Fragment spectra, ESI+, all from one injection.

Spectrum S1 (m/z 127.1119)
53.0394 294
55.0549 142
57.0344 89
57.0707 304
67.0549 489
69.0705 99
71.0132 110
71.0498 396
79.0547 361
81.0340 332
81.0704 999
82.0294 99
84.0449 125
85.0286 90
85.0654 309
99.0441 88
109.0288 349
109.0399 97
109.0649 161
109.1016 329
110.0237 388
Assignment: Ion formula C8H15O+; adduct and structure open. Confidence 1.00. It comes off at 7 s.

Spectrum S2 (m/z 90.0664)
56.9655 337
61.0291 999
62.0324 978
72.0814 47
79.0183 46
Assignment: No confident match or formula. It comes off at 56 s.

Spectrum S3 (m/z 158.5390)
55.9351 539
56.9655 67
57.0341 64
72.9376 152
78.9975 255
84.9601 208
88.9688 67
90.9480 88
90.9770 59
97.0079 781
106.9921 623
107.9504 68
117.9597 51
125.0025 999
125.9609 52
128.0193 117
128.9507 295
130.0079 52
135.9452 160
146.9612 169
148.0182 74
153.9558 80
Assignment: No confident match or formula. It comes off at 175 s.

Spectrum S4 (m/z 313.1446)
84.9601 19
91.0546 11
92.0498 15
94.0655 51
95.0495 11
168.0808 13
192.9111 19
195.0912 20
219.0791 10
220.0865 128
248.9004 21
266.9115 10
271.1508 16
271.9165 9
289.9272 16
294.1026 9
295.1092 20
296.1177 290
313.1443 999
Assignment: Likely formula C20H16N4 ([M+H]+, ion C20H17N4+). Class: Diazanaphthalenes. Confidence 0.99. It comes off at 271 s.

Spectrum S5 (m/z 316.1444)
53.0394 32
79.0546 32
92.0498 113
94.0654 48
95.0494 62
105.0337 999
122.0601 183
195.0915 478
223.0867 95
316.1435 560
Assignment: Likely formula C20H17N3O ([M+H]+, ion C20H18N3O+). Class: Benzene and substituted derivatives. Confidence 1.00. It comes off at 295 s.
Structure candidates for C20H17N3O [M+H]+, most likely first: 48% N-(N,N'-diphenylcarbamimidoyl)benzamide, O=C(NC(=Nc1ccccc1)Nc1ccccc1)c1ccccc1; 52% none of these

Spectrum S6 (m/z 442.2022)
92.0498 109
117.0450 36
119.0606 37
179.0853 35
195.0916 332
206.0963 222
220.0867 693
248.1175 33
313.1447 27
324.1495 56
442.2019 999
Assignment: Likely formula C29H23N5 ([M+H]+, ion C29H24N5+). Confidence 0.94. It comes off at 342 s.

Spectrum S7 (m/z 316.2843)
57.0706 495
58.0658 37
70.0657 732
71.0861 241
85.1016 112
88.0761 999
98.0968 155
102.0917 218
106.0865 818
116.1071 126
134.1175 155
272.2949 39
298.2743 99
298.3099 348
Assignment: Ion formula C18H38NO3+; adduct and structure open. Confidence 1.00. It comes off at 374 s.
Structure candidates for C18H37NO3 [M+H]+, most likely first: 24% N,N-bis(2-hydroxyethyl)tetradecanamide, CCCCCCCCCCCCCC(=O)N(CCO)CCO; 76% none of these

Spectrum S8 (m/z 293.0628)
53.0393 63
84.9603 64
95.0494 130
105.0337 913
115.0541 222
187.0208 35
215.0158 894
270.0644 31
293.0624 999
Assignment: Likely formula C18H12O2S ([M+H]+, ion C18H13O2S+). Confidence 0.97. It comes off at 383 s.
Structure candidates for C18H12O2S [M+H]+, most likely first: 27% (5-benzoylthiophen-2-yl)-phenylmethanone, O=C(c1ccccc1)c1ccc(C(=O)c2ccccc2)s1; 4% (4-benzoylthiophen-2-yl)-phenylmethanone, O=C(c1ccccc1)c1csc(C(=O)c2ccccc2)c1; 69% none of these

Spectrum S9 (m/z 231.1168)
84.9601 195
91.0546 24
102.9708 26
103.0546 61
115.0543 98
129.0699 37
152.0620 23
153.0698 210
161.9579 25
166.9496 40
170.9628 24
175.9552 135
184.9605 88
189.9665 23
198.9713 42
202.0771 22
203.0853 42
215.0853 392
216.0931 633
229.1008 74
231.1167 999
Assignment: Ion formula C18H15+; adduct and structure open. Confidence 1.00. It comes off at 387 s.

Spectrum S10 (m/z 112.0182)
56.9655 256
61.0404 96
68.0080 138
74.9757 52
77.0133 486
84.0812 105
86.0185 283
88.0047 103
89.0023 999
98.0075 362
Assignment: Unassigned. It comes off at 397 s.

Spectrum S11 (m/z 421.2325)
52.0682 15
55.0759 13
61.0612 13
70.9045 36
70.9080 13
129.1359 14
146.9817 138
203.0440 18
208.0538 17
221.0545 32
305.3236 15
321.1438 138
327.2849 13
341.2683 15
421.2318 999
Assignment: Tri(butoxyethyl)phosphate, CCCCOCCOP(=O)(OCCOCCCC)OCCOCCCC or a close isomer (C18H39O7P, [M+Na]+). Class: Organic phosphoric acids and derivatives. Confidence 1.00. It comes off at 402 s.
Structure candidates for C18H39O7P [M+Na]+, most likely first: 44% Tri(butoxyethyl)phosphate, CCCCOCCOP(=O)(OCCOCCCC)OCCOCCCC; 56% none of these

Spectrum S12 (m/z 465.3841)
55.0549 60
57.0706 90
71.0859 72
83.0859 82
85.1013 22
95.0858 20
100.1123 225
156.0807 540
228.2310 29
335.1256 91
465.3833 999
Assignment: Likely formula C31H49N2O ([M]+, ion C31H49N2O+). Class: Pyridines and derivatives. Confidence 0.96. It comes off at 409 s.

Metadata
Mass spectrometer: Q Exactive Plus
Study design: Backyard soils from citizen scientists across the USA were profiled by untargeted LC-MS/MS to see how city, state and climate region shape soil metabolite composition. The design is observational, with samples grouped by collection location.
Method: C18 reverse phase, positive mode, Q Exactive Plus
Setting: city: McLoud
Extract: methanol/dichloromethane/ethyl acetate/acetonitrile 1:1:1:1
Material: backyard soil
State: OK
Dataset: Universtiy of Oklahoma USA soils 2019
Keywords: soil, citizen science
